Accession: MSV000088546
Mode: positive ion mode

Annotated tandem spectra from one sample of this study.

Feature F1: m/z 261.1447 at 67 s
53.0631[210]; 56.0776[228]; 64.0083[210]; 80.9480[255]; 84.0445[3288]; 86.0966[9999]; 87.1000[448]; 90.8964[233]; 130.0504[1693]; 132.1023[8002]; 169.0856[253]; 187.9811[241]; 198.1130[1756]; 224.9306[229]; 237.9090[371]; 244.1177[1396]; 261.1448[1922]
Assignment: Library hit: gamma-Glutamylleucine; C11H20N2O5; [M+H]+; CC(C)CC(N=C(O)CCC(N)C(=O)O)C(=O)O. Regioisomers cannot be ruled out by MS2. Compound class: Carboxylic acids and derivatives.
Peaks:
  261.1448 C11H21N2O5+ precursor
  244.1177 C11H18NO5+ loss of NH3
  198.1130 C10H16NO3+ loss of CH5NO2
  169.0856 C9H13O3+ loss of C2H8N2O2
  132.1023 C6H14NO2+ loss of C5H7NO3
  130.0504 C5H8NO3+ loss of C6H13NO2
  86.0966 C5H12N+ loss of C6H9NO5
  84.0445 C4H6NO+ loss of C7H15NO4

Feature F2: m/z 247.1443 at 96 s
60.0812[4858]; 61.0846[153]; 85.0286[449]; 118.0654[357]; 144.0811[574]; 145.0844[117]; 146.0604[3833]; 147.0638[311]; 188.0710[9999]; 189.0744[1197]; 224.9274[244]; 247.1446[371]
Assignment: C14H18N2O2, seen as [M+H]+. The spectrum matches Hypaphorine, C[N+](C)(C)C(Cc1c[nH]c2ccccc12)C(=O)[O-] (MSI level 2). (Organic acids and derivatives / Carboxylic acids and derivatives).
Peaks:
  247.1446 C14H19N2O2+ precursor
  188.0710 C11H10NO2+ loss of C3H9N
  146.0604 C9H8NO+ loss of C5H11NO
  144.0811 C10H10N+ loss of C4H9NO2
  118.0654 C8H8N+ (piece *c1c[nH]c2ccccc12)
  60.0812 C3H10N+ protonated trimethylamine

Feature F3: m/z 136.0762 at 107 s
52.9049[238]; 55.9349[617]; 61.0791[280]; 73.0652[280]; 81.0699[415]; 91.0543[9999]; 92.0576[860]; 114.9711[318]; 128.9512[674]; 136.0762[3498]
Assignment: Ion formula C8H10NO+; adduct and structure open. Class: Benzene and substituted derivatives. (p = 0.99).
Peaks:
  136.0762 C8H10NO+ precursor
  91.0543 C7H7+ loss of CH3NO
  81.0699 C6H9+ loss of C2HNO

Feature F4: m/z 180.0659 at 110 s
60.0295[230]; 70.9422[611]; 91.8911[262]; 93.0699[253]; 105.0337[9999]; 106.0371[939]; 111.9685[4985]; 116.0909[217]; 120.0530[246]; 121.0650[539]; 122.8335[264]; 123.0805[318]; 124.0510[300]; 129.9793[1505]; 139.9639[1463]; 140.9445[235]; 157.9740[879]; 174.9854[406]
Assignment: Ion formula C9H10NO3+; adduct and structure open. Class: Benzene and substituted derivatives. (p = 1.00).
Peaks:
  121.0650 C8H9O+ loss of CHNO2
  105.0337 C7H5O+ loss of C2H5NO2

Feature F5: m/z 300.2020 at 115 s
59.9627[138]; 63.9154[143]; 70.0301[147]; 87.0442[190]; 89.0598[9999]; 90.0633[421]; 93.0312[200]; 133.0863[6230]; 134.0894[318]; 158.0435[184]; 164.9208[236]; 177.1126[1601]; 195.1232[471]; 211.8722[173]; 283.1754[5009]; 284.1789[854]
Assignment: C12H26O7, seen as [M+NH4]+; assigned to Hexaethylene glycol, OCCOCCOCCOCCOCCOCCO. Class: Organooxygen compounds. (p = 0.93).
Candidates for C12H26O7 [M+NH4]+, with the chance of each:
  Hexaethylene glycol, OCCOCCOCCOCCOCCOCCO, p=93%
  none of these, p=7%
Peaks:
  283.1754 C12H27O7+ loss of NH3
  195.1232 C8H19O5+ (piece *OCCOCCOCCOCCO)
  133.0863 C6H13O3+ (piece *CCOCCOCCO)
  89.0598 C4H9O2+ (piece *CCOCCO)

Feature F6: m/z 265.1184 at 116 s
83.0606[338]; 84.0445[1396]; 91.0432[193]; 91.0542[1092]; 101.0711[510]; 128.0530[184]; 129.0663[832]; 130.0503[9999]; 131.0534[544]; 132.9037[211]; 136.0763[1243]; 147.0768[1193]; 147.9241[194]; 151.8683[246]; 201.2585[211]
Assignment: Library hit: Phenylacetylglutamine; C13H16N2O4; [M+H]+; NC(=O)CCC(NC(=O)Cc1ccccc1)C(=O)O. Belongs to Carboxylic acids and derivatives.
Peaks:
  147.0768 C5H11N2O3+ (piece *NC(CCC(N)=O)C(=O)O)
  136.0763 C8H10NO+ (piece *NC(=O)Cc1ccccc1)
  130.0503 C5H8NO3+ (piece *C(CCC(N)=O)C(=O)O)
  129.0663 C5H9N2O2+ loss of C8H8O2
  101.0711 C4H9N2O+ loss of C9H8O3
  91.0542 C7H7+ benzyl/tropylium
  84.0445 C4H6NO+ loss of C9H11NO3
  83.0606 C4H7N2+ loss of C9H10O4

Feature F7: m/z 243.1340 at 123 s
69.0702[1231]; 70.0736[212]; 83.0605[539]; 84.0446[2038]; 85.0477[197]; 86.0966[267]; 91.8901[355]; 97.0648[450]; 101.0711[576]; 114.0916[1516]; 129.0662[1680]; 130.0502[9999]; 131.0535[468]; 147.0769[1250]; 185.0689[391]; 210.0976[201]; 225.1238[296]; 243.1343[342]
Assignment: Likely formula C11H18N2O4 ([M+H]+, ion C11H19N2O4+). Class: Carboxylic acids and derivatives. (p = 0.74).
Peaks:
  243.1343 C11H19N2O4+ precursor
  147.0769 C5H11N2O3+ loss of C6H8O
  130.0502 C5H8NO3+ loss of C6H11NO
  129.0662 C5H9N2O2+ loss of C6H10O2
  114.0916 C6H12NO+ loss of C5H7NO3
  101.0711 C4H9N2O+ loss of C7H10O3
  97.0648 C6H9O+ loss of C5H10N2O3
  84.0446 C4H6NO+ loss of C7H13NO3
  83.0605 C4H7N2+ loss of C7H12O4
  69.0702 C5H9+ loss of C6H10N2O4

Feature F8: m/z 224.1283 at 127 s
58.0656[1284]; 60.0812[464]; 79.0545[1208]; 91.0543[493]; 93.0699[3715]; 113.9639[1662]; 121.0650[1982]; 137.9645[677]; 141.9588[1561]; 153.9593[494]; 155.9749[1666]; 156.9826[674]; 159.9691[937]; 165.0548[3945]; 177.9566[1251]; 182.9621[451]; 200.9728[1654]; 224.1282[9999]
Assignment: Ion formula C12H18NO3+; adduct and structure open. (p = 1.00).
Peaks:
  224.1282 C12H18NO3+ precursor
  165.0548 C9H9O3+ loss of C3H9N
  121.0650 C8H9O+ loss of C4H9NO2
  93.0699 C7H9+ loss of C5H9NO3
  91.0543 C7H7+ loss of C5H11NO3
  79.0545 C6H7+ loss of C6H11NO3
  60.0812 C3H10N+ loss of C9H8O3
  58.0656 C3H8N+ loss of C9H10O3

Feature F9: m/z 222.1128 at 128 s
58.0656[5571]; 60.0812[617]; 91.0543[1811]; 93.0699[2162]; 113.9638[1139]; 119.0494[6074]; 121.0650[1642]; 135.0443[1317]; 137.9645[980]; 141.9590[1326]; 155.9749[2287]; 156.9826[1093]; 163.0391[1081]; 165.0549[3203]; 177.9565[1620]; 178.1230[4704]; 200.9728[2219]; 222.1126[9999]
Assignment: Ion formula C12H16NO3+; adduct and structure open. (p = 1.00).
Peaks:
  222.1126 C12H16NO3+ precursor
  178.1230 C11H16NO+ loss of CO2
  165.0549 C9H9O3+ loss of C3H7N
  163.0391 C9H7O3+ loss of C3H9N
  135.0443 C8H7O2+ loss of C4H9NO
  121.0650 C8H9O+ loss of C4H7NO2
  119.0494 C8H7O+ loss of C4H9NO2
  93.0699 C7H9+ loss of C5H7NO3
  91.0543 C7H7+ loss of C5H9NO3
  60.0812 C3H10N+ loss of C9H6O3
  58.0656 C3H8N+ loss of C9H8O3

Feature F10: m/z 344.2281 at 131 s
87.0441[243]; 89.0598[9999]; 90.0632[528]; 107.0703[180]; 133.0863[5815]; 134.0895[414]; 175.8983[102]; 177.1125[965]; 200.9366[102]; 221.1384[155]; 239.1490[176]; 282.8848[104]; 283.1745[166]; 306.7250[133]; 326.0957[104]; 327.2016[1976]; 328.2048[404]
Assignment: C14H30O8, seen as [M+NH4]+; assigned to heptaethylene glycol, OCCOCCOCCOCCOCCOCCOCCO. Class: Organooxygen compounds. (p = 0.96).
Candidates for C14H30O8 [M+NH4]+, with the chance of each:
  heptaethylene glycol, OCCOCCOCCOCCOCCOCCOCCO, p=96%
  none of these, p=4%
Peaks:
  327.2016 C14H31O8+ loss of NH3
  177.1125 C8H17O4+ (piece *CCOCCOCCOCCO)
  133.0863 C6H13O3+ (piece *CCOCCOCCO)
  89.0598 C4H9O2+ (piece *CCOCCO)

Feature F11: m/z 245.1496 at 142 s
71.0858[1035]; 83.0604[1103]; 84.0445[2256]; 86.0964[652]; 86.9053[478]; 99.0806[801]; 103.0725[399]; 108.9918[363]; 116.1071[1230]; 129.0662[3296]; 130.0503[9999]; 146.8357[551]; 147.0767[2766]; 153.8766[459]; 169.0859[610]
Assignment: [M+H]+ of C11H20N2O4; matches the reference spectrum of CCCCCC(=O)NC(CCC(N)=O)C(=O)O.
Peaks:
  147.0767 C5H11N2O3+ (piece *NC(CCC(N)=O)C(=O)O)
  130.0503 C5H8NO3+ (piece *C(CCC(N)=O)C(=O)O)
  129.0662 C5H9N2O2+ loss of C6H12O2
  116.1071 C6H14NO+ (piece *NC(=O)CCCCC)
  99.0806 C6H11O+ (piece *C(=O)CCCCC)
  84.0445 C4H6NO+ loss of C7H15NO3
  83.0604 C4H7N2+ loss of C7H14O4
  71.0858 C5H11+ (piece *CCCCC)

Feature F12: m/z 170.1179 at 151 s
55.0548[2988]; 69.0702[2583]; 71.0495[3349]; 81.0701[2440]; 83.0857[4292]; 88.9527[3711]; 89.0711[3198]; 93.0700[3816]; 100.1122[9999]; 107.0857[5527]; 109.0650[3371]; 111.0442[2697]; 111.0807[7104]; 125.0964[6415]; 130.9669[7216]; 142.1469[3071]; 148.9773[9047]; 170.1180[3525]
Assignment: Ion formula C9H16NO2+; adduct and structure open. (p = 1.00).
Peaks:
  170.1180 C9H16NO2+ precursor
  125.0964 C8H13O+ loss of CH3NO
  111.0807 C7H11O+ loss of C2H5NO
  111.0442 C6H7O2+ loss of C3H9N
  109.0650 C7H9O+ loss of C2H7NO
  107.0857 C8H11+ loss of CH5NO2
  100.1122 C6H14N+ loss of C3H2O2
  93.0700 C7H9+ loss of C2H7NO2
  83.0857 C6H11+ loss of C3H5NO2
  81.0701 C6H9+ loss of C3H7NO2
  71.0495 C4H7O+ loss of C5H9NO
  69.0702 C5H9+ loss of C4H7NO2
  55.0548 C4H7+ loss of C5H9NO2

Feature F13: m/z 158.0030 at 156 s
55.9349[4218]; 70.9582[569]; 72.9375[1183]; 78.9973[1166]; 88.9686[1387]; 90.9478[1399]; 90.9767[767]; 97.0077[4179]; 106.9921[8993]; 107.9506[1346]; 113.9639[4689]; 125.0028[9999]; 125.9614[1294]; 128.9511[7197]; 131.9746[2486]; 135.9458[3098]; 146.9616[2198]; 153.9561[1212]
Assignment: No annotation.

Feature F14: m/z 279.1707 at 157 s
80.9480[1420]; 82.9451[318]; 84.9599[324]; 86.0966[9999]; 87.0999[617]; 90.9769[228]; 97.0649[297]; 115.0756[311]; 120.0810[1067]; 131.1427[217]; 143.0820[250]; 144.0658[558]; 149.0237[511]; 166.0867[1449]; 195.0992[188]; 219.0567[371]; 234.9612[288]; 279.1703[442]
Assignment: Likely formula C15H22N2O3 ([M+H]+, ion C15H23N2O3+). Class: Carboxylic acids and derivatives. (p = 0.98).
Candidates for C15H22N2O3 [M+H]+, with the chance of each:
  H-Leu-Phe-OH, CC(C)CC(N)C(=O)NC(Cc1ccccc1)C(=O)O, p=21%
  H-Ile-Phe, CCC(C)C(N)C(=O)NC(Cc1ccccc1)C(=O)O, p=12%
  none of these, p=67%
Peaks:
  279.1703 C15H23N2O3+ precursor
  166.0867 C9H12NO2+ loss of C6H11NO
  149.0237 C8H5O3+ loss of C7H18N2
  144.0658 C6H10NO3+ loss of C9H13N
  120.0810 C8H10N+ loss of C7H13NO3
  86.0966 C5H12N+ loss of C10H11NO3

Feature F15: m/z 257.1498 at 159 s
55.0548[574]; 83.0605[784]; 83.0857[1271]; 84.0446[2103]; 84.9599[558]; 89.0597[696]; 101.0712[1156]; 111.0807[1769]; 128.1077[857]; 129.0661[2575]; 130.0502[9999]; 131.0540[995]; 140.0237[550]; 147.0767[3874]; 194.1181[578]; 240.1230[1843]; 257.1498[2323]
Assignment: Likely formula C12H20N2O4 ([M+H]+, ion C12H21N2O4+). Class: Carboxylic acids and derivatives. (p = 0.74).
Candidates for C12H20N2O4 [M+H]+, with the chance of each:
  N(2)-[(2E)-3-methylhex-2-enoyl]-glutamine, CCCC(C)=CC(=O)NC(CCC(N)=O)C(=O)O, p=17%
  5-amino-2-(hept-2-enoylamino)-5-oxopentanoic acid, CCCCC=CC(=O)NC(CCC(N)=O)C(=O)O (in silico), p=6%
  none of these, p=77%
Peaks:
  257.1498 C12H21N2O4+ precursor
  240.1230 C12H18NO4+ loss of NH3
  194.1181 C11H16NO2+ loss of CH5NO2
  147.0767 C5H11N2O3+ loss of C7H10O
  130.0502 C5H8NO3+ loss of C7H13NO
  129.0661 C5H9N2O2+ loss of C7H12O2
  128.1077 C7H14NO+ loss of C5H7NO3
  111.0807 C7H11O+ loss of C5H10N2O3
  101.0712 C4H9N2O+ loss of C8H12O3
  89.0597 C4H9O2+ loss of C8H12N2O2
  84.0446 C4H6NO+ loss of C8H15NO3
  83.0857 C6H11+ loss of C6H10N2O4
  83.0605 C4H7N2+ loss of C8H14O4
  55.0548 C4H7+

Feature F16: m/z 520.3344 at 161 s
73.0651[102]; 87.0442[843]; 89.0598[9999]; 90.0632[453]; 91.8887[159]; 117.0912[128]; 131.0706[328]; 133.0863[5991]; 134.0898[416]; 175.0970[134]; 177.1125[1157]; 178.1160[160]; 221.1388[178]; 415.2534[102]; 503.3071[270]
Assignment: Neutral formula C22H46O12 ([M+NH4]+); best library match undecaethylene glycol, SMILES C(COCCOCCOCCOCCOCCO)OCCOCCOCCOCCOCCO. Class: Organic oxygen compounds / Organooxygen compounds.
Peaks:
  503.3071 C22H47O12+ loss of NH3
  221.1388 C10H21O5+ (piece *CCOCCOCCOCCOCCO)
  177.1125 C8H17O4+ (piece *CCOCCOCCOCCO)
  175.0970 C8H15O4+
  133.0863 C6H13O3+ (piece *CCOCCOCCO)
  131.0706 C6H11O3+
  89.0598 C4H9O2+ (piece *CCOCCO)
  87.0442 C4H7O2+
  73.0651 C4H9O+

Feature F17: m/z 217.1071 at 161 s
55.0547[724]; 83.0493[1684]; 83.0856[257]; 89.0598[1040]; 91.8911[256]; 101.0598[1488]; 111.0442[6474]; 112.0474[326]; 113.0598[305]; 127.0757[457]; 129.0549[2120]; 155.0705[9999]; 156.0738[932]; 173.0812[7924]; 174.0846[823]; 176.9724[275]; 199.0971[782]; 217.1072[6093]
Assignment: Ion formula C10H17O5+; adduct and structure open. (p = 0.99).
Peaks:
  217.1072 C10H17O5+ precursor
  199.0971 C10H15O4+ loss of H2O
  173.0812 C8H13O4+ loss of C2H4O
  155.0705 C8H11O3+ loss of C2H6O2
  129.0549 C6H9O3+ loss of C4H8O2
  127.0757 C7H11O2+ loss of C3H6O3
  111.0442 C6H7O2+ loss of C4H10O3
  101.0598 C5H9O2+ loss of C5H8O3
  89.0598 C4H9O2+ loss of C6H8O3
  83.0493 C5H7O+ loss of C5H10O4
  55.0547 C4H7+ loss of C6H10O5

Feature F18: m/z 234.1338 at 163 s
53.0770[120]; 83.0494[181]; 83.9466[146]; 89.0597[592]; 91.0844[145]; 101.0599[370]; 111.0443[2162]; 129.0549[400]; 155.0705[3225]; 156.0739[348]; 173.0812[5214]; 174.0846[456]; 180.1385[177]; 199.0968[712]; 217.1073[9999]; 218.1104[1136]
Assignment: Ion formula C10H20NO5+; adduct and structure open. (p = 1.00).
Peaks:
  217.1073 C10H17O5+ loss of NH3
  199.0968 C10H15O4+ loss of H2O + NH3
  173.0812 C8H13O4+ loss of C2H7NO
  155.0705 C8H11O3+ loss of C2H9NO2
  129.0549 C6H9O3+ loss of C4H11NO2
  111.0443 C6H7O2+ loss of C4H13NO3
  89.0597 C4H9O2+ loss of C6H11NO3

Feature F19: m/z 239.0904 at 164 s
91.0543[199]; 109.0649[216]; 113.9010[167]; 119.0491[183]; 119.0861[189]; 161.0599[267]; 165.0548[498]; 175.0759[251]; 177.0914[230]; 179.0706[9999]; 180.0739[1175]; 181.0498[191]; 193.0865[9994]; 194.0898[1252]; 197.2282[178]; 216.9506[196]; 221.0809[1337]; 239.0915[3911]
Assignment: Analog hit: 3-hydroxy-4,6-nonadienoic acid | CCC=CC=CC(O)CC(=O)O | [M+H-H2O]+ | delta +86.0004 | +C3H2O3. Ion formula C12H15O5+. The scaffold is a hypothesis.
Peaks:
  239.0915 C12H15O5+ precursor
  221.0809 C12H13O4+ loss of H2O
  193.0865 C11H13O3+ loss of CH2O2
  181.0498 C9H9O4+ loss of C3H6O
  179.0706 C10H11O3+ loss of C2H4O2
  165.0548 C9H9O3+ loss of C3H6O2
  109.0649 C7H9O+ loss of C5H6O4
  91.0543 C7H7+ loss of C5H8O5

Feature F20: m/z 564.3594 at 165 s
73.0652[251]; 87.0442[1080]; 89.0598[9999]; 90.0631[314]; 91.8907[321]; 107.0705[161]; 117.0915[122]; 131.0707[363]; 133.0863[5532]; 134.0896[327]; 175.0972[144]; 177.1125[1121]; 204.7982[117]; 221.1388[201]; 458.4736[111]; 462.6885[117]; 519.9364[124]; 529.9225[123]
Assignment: Formula C24H50O13, ion [M+NH4]+. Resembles dodecaethylene glycol (OCCOCCOCCOCCOCCOCCOCCOCCOCCOCCOCCOCCO) but not peak for peak; possibly an isomer. Belongs to Organic oxygen compounds / Organooxygen compounds.
Peaks:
  221.1388 C10H21O5+
  177.1125 C8H17O4+
  175.0972 C8H15O4+
  133.0863 C6H13O3+
  131.0707 C6H11O3+
  117.0915 C6H13O2+
  89.0598 C4H9O2+
  87.0442 C4H7O2+
  73.0652 C4H9O+

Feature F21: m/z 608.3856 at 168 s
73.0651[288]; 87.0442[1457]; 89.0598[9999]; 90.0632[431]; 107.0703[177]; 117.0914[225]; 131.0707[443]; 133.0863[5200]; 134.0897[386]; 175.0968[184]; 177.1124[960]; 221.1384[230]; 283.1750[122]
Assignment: Tentative: HO-PEG13-OH (C26H54O14, [M+NH4]+), C(COCCOCCOCCOCCOCCOCCO)OCCOCCOCCOCCOCCOCCO, or a close isomer.
Peaks:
  221.1384 C10H21O5+
  177.1124 C8H17O4+
  133.0863 C6H13O3+
  117.0914 C6H13O2+
  89.0598 C4H9O2+
  87.0442 C4H7O2+
  73.0651 C4H9O+

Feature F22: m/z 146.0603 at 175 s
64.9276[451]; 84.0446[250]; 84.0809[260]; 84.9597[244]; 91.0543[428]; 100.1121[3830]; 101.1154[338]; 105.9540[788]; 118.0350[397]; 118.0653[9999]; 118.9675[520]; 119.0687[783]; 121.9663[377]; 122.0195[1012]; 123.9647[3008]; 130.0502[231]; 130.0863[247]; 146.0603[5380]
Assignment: Ion formula C9H8NO+; adduct and structure open. Class: Indoles and derivatives. (p = 1.00).
Peaks:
  146.0603 C9H8NO+ precursor
  118.0653 C8H8N+ loss of CO
  91.0543 C7H7+ loss of C2HNO

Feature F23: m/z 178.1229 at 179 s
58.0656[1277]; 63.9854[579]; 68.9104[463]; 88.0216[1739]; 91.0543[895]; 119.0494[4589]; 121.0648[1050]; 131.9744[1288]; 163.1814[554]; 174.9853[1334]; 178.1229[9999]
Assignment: Ion formula C11H16NO+; adduct and structure open. (p = 0.99).
Candidates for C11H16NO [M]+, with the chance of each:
  (2-formylphenyl)methyl-trimethylazanium, C[N+](C)(C)Cc1ccccc1C=O, p=19%
  [(E)-2-(4-hydroxyphenyl)ethenyl]-trimethylazanium, C[N+](C)(C)C=Cc1ccc(O)cc1, p=9%
  (3-formylphenyl)methyl-trimethylazanium, C[N+](C)(C)Cc1cccc(C=O)c1, p=5%
  trimethyl(phenacyl)azanium, C[N+](C)(C)CC(=O)c1ccccc1, p=4%
  none of these, p=63%
Peaks:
  178.1229 C11H16NO+ precursor
  121.0648 C8H9O+ loss of C3H7N
  119.0494 C8H7O+ loss of C3H9N
  91.0543 C7H7+ loss of C4H9NO
  58.0656 C3H8N+ loss of C8H8O

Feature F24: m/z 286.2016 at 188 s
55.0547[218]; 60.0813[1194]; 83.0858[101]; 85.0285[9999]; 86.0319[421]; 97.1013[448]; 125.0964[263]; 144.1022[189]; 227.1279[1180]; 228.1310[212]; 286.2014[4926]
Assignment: Ion formula C15H28NO4+; adduct and structure open. Class: Fatty Acyls. (p = 1.00).
Peaks:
  286.2014 C15H28NO4+ precursor
  227.1279 C12H19O4+ loss of C3H9N
  97.1013 C7H13+ loss of C8H15NO4
  85.0285 C4H5O2+
  60.0813 C3H10N+

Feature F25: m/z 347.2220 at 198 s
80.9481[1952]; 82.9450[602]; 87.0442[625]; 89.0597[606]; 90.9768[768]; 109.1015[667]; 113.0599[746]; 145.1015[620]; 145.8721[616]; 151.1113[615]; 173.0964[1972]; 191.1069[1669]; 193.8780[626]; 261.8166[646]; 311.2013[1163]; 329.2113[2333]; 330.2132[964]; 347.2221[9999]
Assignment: Ion formula C21H31O4+; adduct and structure open. (p = 0.99).
Candidates, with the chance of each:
  Tetrahydrocortisone, CC12CCC(O)CC1CCC1C2C(=O)CC2(C)C1CCC2(O)C(=O)CO as [M+H-H2O]+, p=23%
  Cannabitriol, CCCCCc1cc(O)c2c(c1)OC(C)(C)C1=C2C(O)C(C)(O)CC1 as [M+H]+, p=18%
  CCCCCc1cc(O)c2c(c1)OC(C)(C)C1C(O)CC(C)=CC21O as [M+H]+, p=7%
  CCCCCc1cc(O)c2c(c1)OC(C)(C)C1=C2CC(C)(O)C(O)C1 as [M+H]+, p=6%
  Lineolon, CC(=O)C1CCC2(O)C3(O)CC=C4CC(O)CCC4(C)C3CC(O)C12C as [M+H-H2O]+, p=6%
  none of these, p=40%
Peaks:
  347.2221 C21H31O4+ precursor
  329.2113 C21H29O3+ loss of H2O
  311.2013 C21H27O2+ loss of 2 H2O
  191.1069 C12H15O2+ loss of C9H16O2
  173.0964 C12H13O+ loss of C9H18O3
  151.1113 C10H15O+ loss of C11H16O3
  145.1015 C11H13+
  113.0599 C6H9O2+
  109.1015 C8H13+
  87.0442 C4H7O2+

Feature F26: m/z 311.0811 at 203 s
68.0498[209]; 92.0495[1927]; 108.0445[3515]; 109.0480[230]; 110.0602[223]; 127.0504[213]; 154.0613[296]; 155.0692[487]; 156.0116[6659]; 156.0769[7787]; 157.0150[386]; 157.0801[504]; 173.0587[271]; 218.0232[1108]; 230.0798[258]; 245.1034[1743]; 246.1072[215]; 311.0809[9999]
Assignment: Sulfadimethoxine, C12H14N4O4S, [M+H]+, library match (level 2). SMILES COc1cc(NS(=O)(=O)c2ccc(N)cc2)nc(OC)n1 Could also be Sulfadoxine (COc1ncnc(NS(=O)(=O)c2ccc(N)cc2)c1OC). Compound class: Benzene and substituted derivatives.
Peaks:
  311.0809 C12H15N4O4S+ precursor
  245.1034 C12H13N4O2+ loss of H2O2S
  218.0232 C6H8N3O4S+ loss of C6H7N
  156.0769 C6H10N3O2+ loss of C6H5NO2S
  156.0116 C6H6NO2S+ loss of C6H9N3O2
  154.0613 C6H8N3O2+ loss of C6H7NO2S
  127.0504 C5H7N2O2+ loss of C7H8N2O2S
  110.0602 C6H8NO+
  108.0445 C6H6NO+
  92.0495 C6H6N+

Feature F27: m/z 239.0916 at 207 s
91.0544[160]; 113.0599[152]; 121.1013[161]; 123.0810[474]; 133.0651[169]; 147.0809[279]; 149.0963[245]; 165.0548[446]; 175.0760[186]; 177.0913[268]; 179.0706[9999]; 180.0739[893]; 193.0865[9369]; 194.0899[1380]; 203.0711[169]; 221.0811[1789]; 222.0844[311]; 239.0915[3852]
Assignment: Likely formula C12H14O5 ([M+H]+, ion C12H15O5+). (p = 0.78).
Candidates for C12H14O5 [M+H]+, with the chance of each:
  3-carboxy-4-methyl-5-propylene-2-furanpropanoic acid, CC=Cc1oc(CCC(=O)O)c(C(=O)O)c1C, p=24%
  3,4-dimethyl-5-carboxyethyl-2-furanacrylic acid, Cc1c(C=CC(=O)O)oc(CCC(=O)O)c1C, p=5%
  none of these, p=71%
Peaks:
  239.0915 C12H15O5+ precursor
  221.0811 C12H13O4+ loss of H2O
  193.0865 C11H13O3+ loss of CH2O2
  179.0706 C10H11O3+ loss of C2H4O2
  165.0548 C9H9O3+ loss of C3H6O2
  123.0810 C8H11O+ loss of C4H4O4

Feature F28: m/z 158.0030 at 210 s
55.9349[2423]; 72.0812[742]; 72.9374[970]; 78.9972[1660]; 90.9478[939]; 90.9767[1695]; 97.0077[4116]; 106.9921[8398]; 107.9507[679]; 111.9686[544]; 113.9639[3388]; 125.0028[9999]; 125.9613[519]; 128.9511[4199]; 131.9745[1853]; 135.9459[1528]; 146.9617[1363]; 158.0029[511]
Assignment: No confident match or formula.

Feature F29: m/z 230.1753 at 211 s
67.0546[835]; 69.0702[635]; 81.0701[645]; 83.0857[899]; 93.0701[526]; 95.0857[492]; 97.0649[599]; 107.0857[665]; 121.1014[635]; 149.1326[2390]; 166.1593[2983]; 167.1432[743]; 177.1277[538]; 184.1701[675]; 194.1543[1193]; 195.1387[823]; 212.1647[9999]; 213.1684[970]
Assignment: Likely formula C12H23NO3 ([M+H]+, ion C12H24NO3+). Class: Fatty Acyls. (p = 0.96).
Candidates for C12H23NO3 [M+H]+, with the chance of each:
  12-amino-12-oxododecanoic acid, NC(=O)CCCCCCCCCCC(=O)O (in silico), p=21%
  none of these, p=79%
Peaks:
  212.1647 C12H22NO2+ loss of H2O
  195.1387 C12H19O2+ loss of H2O + NH3
  194.1543 C12H20NO+ loss of 2 H2O
  184.1701 C11H22NO+ loss of CH2O2
  177.1277 C12H17O+ loss of 2 H2O + NH3
  167.1432 C11H19O+ loss of CH5NO2
  166.1593 C11H20N+ loss of CH2O2 + H2O
  149.1326 C11H17+ loss of CH7NO3
  121.1014 C9H13+ loss of C3H11NO3
  107.0857 C8H11+ loss of C4H13NO3
  97.0649 C6H9O+ loss of C6H15NO2
  95.0857 C7H11+ loss of C5H13NO3
  93.0701 C7H9+ loss of C5H15NO3
  83.0857 C6H11+ loss of C6H13NO3
  81.0701 C6H9+ loss of C6H15NO3
  69.0702 C5H9+ loss of C7H15NO3
  67.0546 C5H7+ loss of C7H17NO3
